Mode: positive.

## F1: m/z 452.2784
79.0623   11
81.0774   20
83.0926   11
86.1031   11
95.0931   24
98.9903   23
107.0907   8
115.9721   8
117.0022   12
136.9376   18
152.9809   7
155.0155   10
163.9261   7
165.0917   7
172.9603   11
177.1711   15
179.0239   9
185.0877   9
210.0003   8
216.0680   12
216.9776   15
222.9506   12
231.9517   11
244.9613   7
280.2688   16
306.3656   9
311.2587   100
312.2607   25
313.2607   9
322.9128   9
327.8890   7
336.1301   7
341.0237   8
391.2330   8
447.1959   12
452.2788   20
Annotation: [M+H]+ of LPE 16:1, C21H42NO7P (rule-based lipid annotation). tR 2.8 min.
Assigned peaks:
- m/z 452.2788 C21H43NO7P+ (precursor)
- m/z 311.2587 C19H35O3+
- m/z 165.0917 C10H13O2+

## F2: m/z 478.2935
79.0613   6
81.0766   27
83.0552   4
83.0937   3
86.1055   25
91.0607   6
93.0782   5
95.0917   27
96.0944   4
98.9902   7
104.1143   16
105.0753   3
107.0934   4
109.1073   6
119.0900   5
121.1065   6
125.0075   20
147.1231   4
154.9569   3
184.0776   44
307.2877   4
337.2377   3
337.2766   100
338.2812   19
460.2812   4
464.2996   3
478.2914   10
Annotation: The ion is C23H45NO7P+. Likely class: Glycerophospholipids. tR 2.9 min.
Assigned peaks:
- m/z 478.2914 C23H45NO7P+ (precursor)
- m/z 337.2766 C21H37O3+
- m/z 184.0776 C12H10NO+

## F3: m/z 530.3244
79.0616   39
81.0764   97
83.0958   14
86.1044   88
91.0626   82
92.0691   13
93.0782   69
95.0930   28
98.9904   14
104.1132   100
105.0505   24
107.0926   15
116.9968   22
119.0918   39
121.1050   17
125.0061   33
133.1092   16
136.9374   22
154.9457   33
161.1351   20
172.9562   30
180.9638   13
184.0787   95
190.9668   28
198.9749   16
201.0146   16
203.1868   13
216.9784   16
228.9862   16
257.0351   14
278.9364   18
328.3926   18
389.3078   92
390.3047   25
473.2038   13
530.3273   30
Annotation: The ion is best explained as C27H49NO7P+. tR 3.1 min.
Assigned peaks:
- m/z 530.3273 C27H49NO7P+ (precursor)
- m/z 390.3047 C24H40NO3+
- m/z 389.3078 C25H41O3+

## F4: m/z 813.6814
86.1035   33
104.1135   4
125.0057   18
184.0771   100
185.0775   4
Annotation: Likely formula C47H93N2O6P ([M+H]+, ion C47H94N2O6P+). Likely class: Sphingolipids. tR 4.0 min.
Assigned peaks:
- m/z 184.0771 C12H10NO+

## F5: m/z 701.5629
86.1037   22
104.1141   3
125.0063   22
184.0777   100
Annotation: Likely formula C39H77N2O6P ([M+H]+, ion C39H78N2O6P+). Likely class: Sphingolipids. tR 4.6 min.
Assigned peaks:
- m/z 184.0777 C12H10NO+

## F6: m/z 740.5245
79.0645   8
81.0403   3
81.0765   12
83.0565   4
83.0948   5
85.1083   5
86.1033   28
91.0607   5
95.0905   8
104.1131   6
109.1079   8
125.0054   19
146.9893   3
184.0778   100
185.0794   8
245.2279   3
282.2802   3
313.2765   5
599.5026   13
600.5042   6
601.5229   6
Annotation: The ion is C41H75NO8P+. Likely class: Glycerophospholipids. tR 5.5 min.
Assigned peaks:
- m/z 601.5229 C39H69O4+
- m/z 599.5026 C39H67O4+
- m/z 313.2765 C19H37O3+
- m/z 184.0778 C12H10NO+

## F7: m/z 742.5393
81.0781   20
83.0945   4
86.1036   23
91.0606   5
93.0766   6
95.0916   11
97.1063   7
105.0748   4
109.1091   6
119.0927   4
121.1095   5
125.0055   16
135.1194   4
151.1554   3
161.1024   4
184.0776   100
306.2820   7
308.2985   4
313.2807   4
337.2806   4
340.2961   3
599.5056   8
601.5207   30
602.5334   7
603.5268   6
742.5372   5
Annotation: The ion is C41H77NO8P+. Likely class: Glycerophospholipids. tR 5.6 min.
Assigned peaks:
- m/z 601.5207 C39H69O4+
- m/z 599.5056 C39H67O4+
- m/z 308.2985 C20H38NO+
- m/z 306.2820 C20H36NO+
- m/z 184.0776 C12H10NO+

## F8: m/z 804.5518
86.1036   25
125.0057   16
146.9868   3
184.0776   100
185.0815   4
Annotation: [M+H]+ of PC 38:7, C46H78NO8P. tR 5.6 min.
Assigned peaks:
- m/z 184.0776 C12H10NO+

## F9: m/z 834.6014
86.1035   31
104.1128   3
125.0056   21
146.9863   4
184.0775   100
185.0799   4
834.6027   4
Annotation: Likely formula C48H84NO8P ([M+H]+, ion C48H85NO8P+). Likely class: Glycerophospholipids. tR 5.9 min.
Assigned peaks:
- m/z 834.6027 C48H85NO8P+ (precursor)
- m/z 184.0775 C12H10NO+

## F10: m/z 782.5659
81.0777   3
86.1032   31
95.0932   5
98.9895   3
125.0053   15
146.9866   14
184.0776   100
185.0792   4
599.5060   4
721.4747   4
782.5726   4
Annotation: [M+H]+ of PC 36:4, C44H80NO8P. tR 6.2 min.
Assigned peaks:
- m/z 782.5726 C44H81NO8P+ (precursor)
- m/z 184.0776 C12H10NO+

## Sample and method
Acquired on: impact
Study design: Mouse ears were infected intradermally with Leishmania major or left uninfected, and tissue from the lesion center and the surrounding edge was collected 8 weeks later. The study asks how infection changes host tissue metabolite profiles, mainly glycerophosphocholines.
Method: organic extract, LC-MS positive
Run type: pooled QC
Dataset: Leishmania major ear infection Apr 2017
